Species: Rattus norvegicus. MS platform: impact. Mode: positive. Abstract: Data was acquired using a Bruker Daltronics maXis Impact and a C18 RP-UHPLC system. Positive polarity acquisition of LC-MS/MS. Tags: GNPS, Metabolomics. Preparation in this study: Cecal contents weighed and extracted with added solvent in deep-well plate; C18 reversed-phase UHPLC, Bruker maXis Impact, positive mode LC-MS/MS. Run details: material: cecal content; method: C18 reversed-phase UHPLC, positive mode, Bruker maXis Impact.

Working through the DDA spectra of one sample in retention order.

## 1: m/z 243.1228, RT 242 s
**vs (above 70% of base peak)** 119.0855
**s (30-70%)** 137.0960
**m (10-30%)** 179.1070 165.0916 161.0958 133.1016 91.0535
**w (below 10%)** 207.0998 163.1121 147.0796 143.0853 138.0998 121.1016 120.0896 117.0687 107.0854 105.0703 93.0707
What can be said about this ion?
Fragments: 137.0960 C9H13O+, 119.0855 C9H11+. C12H19O5+; most likely C12H18O5 as [M+H]+. No structure assigned.

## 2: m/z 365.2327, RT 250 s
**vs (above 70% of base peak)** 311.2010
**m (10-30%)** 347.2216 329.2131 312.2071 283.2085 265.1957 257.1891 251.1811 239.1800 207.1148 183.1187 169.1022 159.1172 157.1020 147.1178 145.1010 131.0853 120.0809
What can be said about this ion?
Main product ions: 311.2010 C21H27O2+, 145.1010 C11H13+. Level 4: C21H33O5+.

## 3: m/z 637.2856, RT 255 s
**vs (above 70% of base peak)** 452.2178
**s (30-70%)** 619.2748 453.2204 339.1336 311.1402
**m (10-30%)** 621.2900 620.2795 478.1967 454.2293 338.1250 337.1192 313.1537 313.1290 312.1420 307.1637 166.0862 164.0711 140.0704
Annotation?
Assigned ions: 452.2178 C25H30N3O5+, 311.1402 C18H19N2O3+. C33H41N4O9+; most likely C33H40N4O9 as [M+H]+. No structure assigned.
Ranked candidates for C33H40N4O9 [M+H]+: CC1=C(CCC(=O)O)C(=Cc2[nH]c(CC3NC(=O)C(C(O)CO)=C3C)c(C)c2CCC(=O)O)N=C1C=C1NC(=O)C(C)=C1CCO (in silico): 0.06; Cc1c(C=O)[nH]c(Cc2[nH]c3c(c2C)C(=O)C(C(=O)O)C3c2[nH]c(CC3NC(=O)C(CO)C3C)c(C)c2CCC(=O)O)c1CCO (in silico): 0.04; something else: 0.90

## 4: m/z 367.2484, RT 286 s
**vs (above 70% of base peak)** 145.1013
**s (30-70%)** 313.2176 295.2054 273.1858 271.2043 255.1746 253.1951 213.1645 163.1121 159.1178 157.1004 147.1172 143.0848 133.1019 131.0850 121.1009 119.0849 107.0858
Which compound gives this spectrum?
Assigned ions: 273.1858 C18H25O2+, 145.1013 C11H13+, 131.0850 C10H11+. C21H35O5+; most likely C21H34O5 as [M+H]+. No structure assigned. Class: Steroids and steroid derivatives.
Ranked candidates for C21H34O5 [M+H]+: CC12CCC(O)CC1CCC1C2C(O)CC2(C)C1CCC2(O)C(=O)CO: 0.28; CC(=O)C1C(O)CC2C3CC(O)C4(O)CC(O)CCC4(C)C3CCC21C: 0.04; CC(=O)C1(O)C(O)CC2C3CC(O)C4CC(O)CCC4(C)C3CCC21C (in silico): 0.03; something else: 0.65

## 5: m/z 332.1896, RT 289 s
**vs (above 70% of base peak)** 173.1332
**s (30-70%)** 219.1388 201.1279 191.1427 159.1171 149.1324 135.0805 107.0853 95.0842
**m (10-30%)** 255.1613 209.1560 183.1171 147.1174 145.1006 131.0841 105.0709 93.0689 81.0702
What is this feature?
Main product ions: 219.1388 C14H19O2+, 173.1332 C13H17+. Composition C16H30NO4S+; not identified further.

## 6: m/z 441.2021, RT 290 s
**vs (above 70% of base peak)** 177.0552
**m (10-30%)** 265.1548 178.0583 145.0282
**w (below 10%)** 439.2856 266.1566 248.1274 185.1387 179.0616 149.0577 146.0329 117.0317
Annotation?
Peaks explained: 265.1548 C14H21N2O3+, 248.1274 C14H18NO3+, 177.0552 C10H9O3+, 145.0282 C9H5O2+. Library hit: Diferuloyl putrescine; C24H28N2O6; [M+H]+; O(C)c1cc(C=CC(=O)NCCCCNC(=O)C=Cc2ccc(O)c(OC)c2)ccc1O. Isomers are not excluded. Class: Benzenoids / Phenols.

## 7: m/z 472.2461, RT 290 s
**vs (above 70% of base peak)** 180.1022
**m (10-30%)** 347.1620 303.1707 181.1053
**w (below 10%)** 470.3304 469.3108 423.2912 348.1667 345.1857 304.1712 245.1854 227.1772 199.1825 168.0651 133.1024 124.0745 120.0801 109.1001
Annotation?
No annotation.

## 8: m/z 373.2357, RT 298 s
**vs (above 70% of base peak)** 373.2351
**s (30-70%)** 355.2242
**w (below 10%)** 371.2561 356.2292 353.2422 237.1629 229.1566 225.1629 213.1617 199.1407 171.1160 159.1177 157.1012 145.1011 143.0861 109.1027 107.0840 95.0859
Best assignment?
Main product ions: 355.2242 C21H32NaO3+, 159.1177 C12H15+. Composition C21H34NaO4+; not identified further.
Ranked candidates for C21H34O4 [M+Na]+: 5-trans U-46619, CCCCCC(O)C=CC1C2CC(CO2)C1CC=CCCCC(=O)O: 0.10; Isocarbacyclin, CCCCCC(O)C=CC1C(O)CC2C=C(CCCCC(=O)O)CC21: 0.07; CCCCCC(O)C=CC1C2CCC(O2)C1CC=CCCCC(=O)O: 0.05; CC(O)C1CCC2C3CC(=O)C4CC(O)C(O)CC4(C)C3CCC12C: 0.04; something else: 0.74

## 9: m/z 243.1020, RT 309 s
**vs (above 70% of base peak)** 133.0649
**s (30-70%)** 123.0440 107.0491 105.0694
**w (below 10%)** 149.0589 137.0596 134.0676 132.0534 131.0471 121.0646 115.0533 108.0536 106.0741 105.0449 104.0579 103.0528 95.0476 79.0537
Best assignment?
Characteristic ions: 107.0491 hydroxybenzyl. Neutral formula C15H14O3 ([M+H]+); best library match Equol, SMILES Oc1ccc(C2COc3cc(O)ccc3C2)cc1. (Phenylpropanoids and polyketides / Isoflavonoids)

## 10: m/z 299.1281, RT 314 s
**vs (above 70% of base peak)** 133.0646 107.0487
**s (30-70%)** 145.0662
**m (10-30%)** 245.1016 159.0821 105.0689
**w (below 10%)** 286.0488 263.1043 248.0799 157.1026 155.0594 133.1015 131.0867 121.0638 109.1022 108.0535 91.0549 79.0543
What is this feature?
Composition C18H19O4+; not identified further. Another ion of the same compound would help confirm this.

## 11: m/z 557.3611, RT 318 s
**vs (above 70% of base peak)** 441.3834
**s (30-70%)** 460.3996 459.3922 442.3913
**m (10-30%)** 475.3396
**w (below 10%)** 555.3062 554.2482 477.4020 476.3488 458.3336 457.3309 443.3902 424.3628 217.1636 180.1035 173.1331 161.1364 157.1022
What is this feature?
Fragment formulas: 475.3396 C29H47O5+, 457.3309 C29H45O4+, 442.3913 C26H52NO4+, 424.3628 C26H50NOS+, 173.1331 C13H17+, 161.1364 C9H21S+. C29H53N2O6S+; most likely C29H52N2O6S as [M+H]+. No structure assigned.
Ranked candidates for C29H52N2O6S [M+H]+: CC(CCC(=O)NCCCCCN)C1CCC2C3CCC4CC(OS(=O)(=O)O)CCC4(C)C3CC(O)C12C (in silico): 0.08; CC(CCC(=O)NCCCCCN)C1CCC2C3C(O)CC4CC(OS(=O)(=O)O)CCC4(C)C3CCC12C (in silico): 0.07; something else: 0.85

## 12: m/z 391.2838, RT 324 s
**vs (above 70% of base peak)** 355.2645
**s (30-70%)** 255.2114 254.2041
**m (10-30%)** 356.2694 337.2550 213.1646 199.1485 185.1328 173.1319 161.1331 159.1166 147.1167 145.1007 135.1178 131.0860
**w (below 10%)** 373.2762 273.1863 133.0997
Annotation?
Fragment formulas: 355.2645 C24H35O2+, 255.2114 C19H27+. Composition C24H39O4+; not identified further.

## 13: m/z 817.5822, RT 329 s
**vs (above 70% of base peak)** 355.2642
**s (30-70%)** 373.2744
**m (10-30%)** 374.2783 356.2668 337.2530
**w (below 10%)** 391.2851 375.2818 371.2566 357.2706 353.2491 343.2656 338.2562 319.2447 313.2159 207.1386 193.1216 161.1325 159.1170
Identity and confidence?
Fragment formulas: 373.2744 C24H37O3+, 355.2642 C24H35O2+, 337.2530 C24H33O+. Composition C48H81O10+; not identified further. Class: Steroids and steroid derivatives.
Ranked candidates for C24H40O5 [2M+H]+: cholic acid, CC(CCC(=O)O)C1CCC2C3C(O)CC4CC(O)CCC4(C)C3CC(O)C12C: 0.30; something else: 0.70

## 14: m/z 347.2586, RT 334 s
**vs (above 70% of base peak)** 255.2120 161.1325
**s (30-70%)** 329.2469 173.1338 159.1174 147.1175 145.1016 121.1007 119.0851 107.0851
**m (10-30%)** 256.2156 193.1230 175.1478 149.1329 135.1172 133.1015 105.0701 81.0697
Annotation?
Peaks explained: 329.2469 C22H33O2+, 255.2120 C19H27+, 161.1325 C12H17+, 147.1175 C11H15+. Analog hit: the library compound | CC(C(O)CC(=O)O)C1CCC2C3C(O)CC4CC(O)CCC4(C)C3CCC12C | [M+H-2H2O]+ | delta -26.0157 | -C2H2. That gives C22H35O3+. The formula is firmer than the structure.

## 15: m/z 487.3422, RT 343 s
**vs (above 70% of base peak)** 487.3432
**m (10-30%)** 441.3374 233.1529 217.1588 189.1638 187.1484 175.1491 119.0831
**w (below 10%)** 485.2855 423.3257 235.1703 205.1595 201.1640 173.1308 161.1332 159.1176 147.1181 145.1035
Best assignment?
Fragments: 441.3374 C29H45O3+, 233.1529 C15H21O2+, 189.1638 C14H21+. C30H47O5+; most likely C30H46O5 as [M+H]+. No structure assigned. Class: Prenol lipids.

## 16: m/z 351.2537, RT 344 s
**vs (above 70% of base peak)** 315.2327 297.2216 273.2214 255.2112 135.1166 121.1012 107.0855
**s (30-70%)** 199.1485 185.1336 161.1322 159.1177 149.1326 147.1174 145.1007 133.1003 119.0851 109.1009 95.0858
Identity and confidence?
Assigned ions: 315.2327 C21H31O2+, 255.2112 C19H27+, 135.1166 C10H15+. C21H35O4+; most likely C21H34O4 as [M+H]+. No structure assigned.

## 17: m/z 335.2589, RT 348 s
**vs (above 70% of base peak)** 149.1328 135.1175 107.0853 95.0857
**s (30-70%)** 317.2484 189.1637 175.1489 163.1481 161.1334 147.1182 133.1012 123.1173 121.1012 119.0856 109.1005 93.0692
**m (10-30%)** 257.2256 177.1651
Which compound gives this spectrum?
Fragments: 149.1328 C11H17+, 135.1175 C10H15+, 121.1012 C9H13+, 109.1005 C8H13+, 107.0853 C8H11+, 95.0857 C7H11+. Composition C21H35O3+; not identified further.

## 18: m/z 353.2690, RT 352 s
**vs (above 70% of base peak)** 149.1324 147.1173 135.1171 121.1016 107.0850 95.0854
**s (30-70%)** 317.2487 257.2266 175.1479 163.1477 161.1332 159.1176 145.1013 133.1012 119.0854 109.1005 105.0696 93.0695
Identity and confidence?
Peaks explained: 149.1324 C11H17+, 147.1173 C11H15+, 135.1171 C10H15+, 121.1016 C9H13+, 107.0850 C8H11+, 95.0854 C7H11+. C21H37O4+; most likely C21H36O4 as [M+H]+. No structure assigned.

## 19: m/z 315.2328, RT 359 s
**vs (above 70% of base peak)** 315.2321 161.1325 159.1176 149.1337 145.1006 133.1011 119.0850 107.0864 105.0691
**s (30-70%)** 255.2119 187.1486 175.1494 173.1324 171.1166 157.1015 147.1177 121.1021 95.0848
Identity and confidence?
Peaks explained: 161.1325 C12H17+, 119.0850 C9H11+. Composition C21H31O2+; not identified further.

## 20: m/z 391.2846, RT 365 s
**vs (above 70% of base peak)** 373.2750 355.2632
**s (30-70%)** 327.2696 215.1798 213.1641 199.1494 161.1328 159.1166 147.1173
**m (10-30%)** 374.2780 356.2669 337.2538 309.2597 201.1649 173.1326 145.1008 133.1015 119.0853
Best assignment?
Fragment formulas: 373.2750 C24H37O3+, 355.2632 C24H35O2+, 327.2696 C23H35O+, 161.1328 C12H17+, 159.1166 C12H15+, 147.1173 C11H15+. C24H39O4+; most likely C24H38O4 as [M+H]+. No structure assigned. Class: Steroids and steroid derivatives.
Ranked candidates for C24H38O4 [M+H]+: CC(CCC(=O)O)C1CCC2C3CC(=O)C4CC(O)CCC4(C)C3CCC12C: 0.09; 3beta,7beta-Dihydroxychol-5-en-24-oic Acid, CC(CCC(=O)O)C1CCC2C3C(O)C=C4CC(O)CCC4(C)C3CCC12C: 0.05; something else: 0.86

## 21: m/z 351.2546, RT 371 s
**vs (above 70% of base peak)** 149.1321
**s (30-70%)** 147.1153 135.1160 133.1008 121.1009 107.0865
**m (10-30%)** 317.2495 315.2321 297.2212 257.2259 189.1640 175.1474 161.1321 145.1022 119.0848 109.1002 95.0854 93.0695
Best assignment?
Fragments: 149.1321 C11H17+, 135.1160 C10H15+, 107.0865 C8H11+. Composition C21H35O4+; not identified further.
Ranked candidates for C21H34O4 [M+H]+: Pregnanetriolone, CC(O)C1(O)CCC2C3CCC4CC(O)CCC4(C)C3C(=O)CC21C: 0.06; Tetrahydrocorticosterone, CC12CC(O)C3C(CCC4CC(O)CCC43C)C1CCC2C(=O)CO: 0.06; Tetrahydrodeoxycortisol, CC12CCC(O)CC1CCC1C2CCC2(C)C1CCC2(O)C(=O)CO: 0.05; CC12CCC(O)CC1CCC1C2CCC2(C)C1CCC2(O)CC(=O)O: 0.05; something else: 0.78

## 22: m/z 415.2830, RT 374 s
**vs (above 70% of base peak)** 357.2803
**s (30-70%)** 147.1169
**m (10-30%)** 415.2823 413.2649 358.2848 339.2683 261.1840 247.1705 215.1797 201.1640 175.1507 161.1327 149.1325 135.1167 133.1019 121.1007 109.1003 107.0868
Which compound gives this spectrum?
Main product ions: 357.2803 C24H37O2+, 147.1169 C11H15+. ChenoDeoxyCholic acid, CC(CCC(=O)O)C1CCC2C3C(O)CC4CC(O)CCC4(C)C3CCC12C or a close isomer (C24H40O4, [M+Na]+). Class: Steroids and steroid derivatives.
Ranked candidates for C24H40O4 [M+Na]+: Deoxycholic acid, CC(CCC(=O)O)C1CCC2C3CCC4CC(O)CCC4(C)C3CC(O)C12C: 0.30; ChenoDeoxyCholic acid, CC(CCC(=O)O)C1CCC2C3C(O)CC4CC(O)CCC4(C)C3CCC12C: 0.06; CC(CCC(=O)O)C1CCC2C3CCC4CC(O)CCC4(C)C3C(O)CC12C: 0.05; Hyodeoxycholic acid, CC(CCC(=O)O)C1CCC2C3CC(O)C4CC(O)CCC4(C)C3CCC12C: 0.03; something else: 0.56

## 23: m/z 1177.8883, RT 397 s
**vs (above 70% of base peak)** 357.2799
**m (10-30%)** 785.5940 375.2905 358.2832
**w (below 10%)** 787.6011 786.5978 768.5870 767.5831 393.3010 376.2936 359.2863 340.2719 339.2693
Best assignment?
No annotation.

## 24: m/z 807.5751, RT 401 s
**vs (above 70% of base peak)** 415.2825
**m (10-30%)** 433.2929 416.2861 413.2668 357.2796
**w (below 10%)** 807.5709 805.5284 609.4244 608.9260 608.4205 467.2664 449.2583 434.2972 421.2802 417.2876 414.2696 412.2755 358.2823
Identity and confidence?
Composition C48H80NaO8+; not identified further.

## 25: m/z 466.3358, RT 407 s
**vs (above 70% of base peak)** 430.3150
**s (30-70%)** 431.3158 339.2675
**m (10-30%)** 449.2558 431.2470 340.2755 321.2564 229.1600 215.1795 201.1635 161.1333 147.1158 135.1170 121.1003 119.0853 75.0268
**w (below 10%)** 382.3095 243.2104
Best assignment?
Fragment formulas: 430.3150 C27H44NOS+, 339.2675 C24H35O+, 321.2564 C24H33+, 215.1795 C16H23+, 147.1158 C11H15+, 75.0268 C3H7S+. C27H48NO3S+; most likely C27H47NO3S as [M+H]+. No structure assigned.
Ranked candidates for C27H47NO3S [M+H]+: CSCCNC(=O)CCC(C)C1CCC2C3CCC4CC(O)CCC4(C)C3CC(O)C12C: 0.54; CSCCNC(=O)CCC(C)C1CCC2C3C(O)CC4CC(O)CCC4(C)C3CCC12C: 0.06; something else: 0.40

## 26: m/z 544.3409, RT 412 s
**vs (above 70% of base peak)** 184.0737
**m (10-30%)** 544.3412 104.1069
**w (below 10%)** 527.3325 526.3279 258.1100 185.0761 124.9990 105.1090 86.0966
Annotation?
Fragment formulas: 184.0737 C5H15NO4P+, 124.9990 C2H6O4P+, 104.1069 C5H14NO+, 86.0966 C5H12N+. LPC 20:4, C28H50NO7P, [M+H]+; lysophosphatidylcholine by its class-specific fragments. The chain is known only by its carbons and double bonds.

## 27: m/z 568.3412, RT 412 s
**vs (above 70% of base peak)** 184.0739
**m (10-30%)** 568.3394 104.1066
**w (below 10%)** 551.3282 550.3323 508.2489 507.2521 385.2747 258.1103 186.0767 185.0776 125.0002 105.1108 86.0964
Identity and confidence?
Fragments: 184.0739 C5H15NO4P+, 125.0002 C2H6O4P+, 104.1066 C5H14NO+. [M+H]+ of LPC 22:6, C30H50NO7P (rule-based lipid annotation).

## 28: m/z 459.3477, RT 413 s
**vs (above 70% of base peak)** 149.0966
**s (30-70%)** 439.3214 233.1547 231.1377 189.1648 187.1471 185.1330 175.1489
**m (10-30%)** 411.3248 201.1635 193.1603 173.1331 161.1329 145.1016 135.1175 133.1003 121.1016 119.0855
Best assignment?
Main product ions: 175.1489 C13H19+, 149.0966 C10H13O+. Composition C29H47O4+; not identified further.

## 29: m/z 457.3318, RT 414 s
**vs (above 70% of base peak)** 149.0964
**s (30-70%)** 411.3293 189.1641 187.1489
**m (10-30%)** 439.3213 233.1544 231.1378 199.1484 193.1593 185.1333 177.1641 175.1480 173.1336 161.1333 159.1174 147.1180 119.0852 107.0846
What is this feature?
Peaks explained: 189.1641 C14H21+, 187.1489 C14H19+, 149.0964 C10H13O+. C29H45O4+; most likely C29H44O4 as [M+H]+. No structure assigned.
Ranked candidates for C29H44O4 [M+H]+: 30-Norhederagenin, C=C1CCC2(C(=O)O)CCC3(C)C(=CCC4C5(C)CCC(O)C(C)(CO)C5CCC43C)C2C1: 0.11; CC(C)=CCCC1=C2C(CC3(C)C2CC(O)C2C4(C)CCC(O)C(C)C4CCC23C)OC1=O: 0.04; something else: 0.85
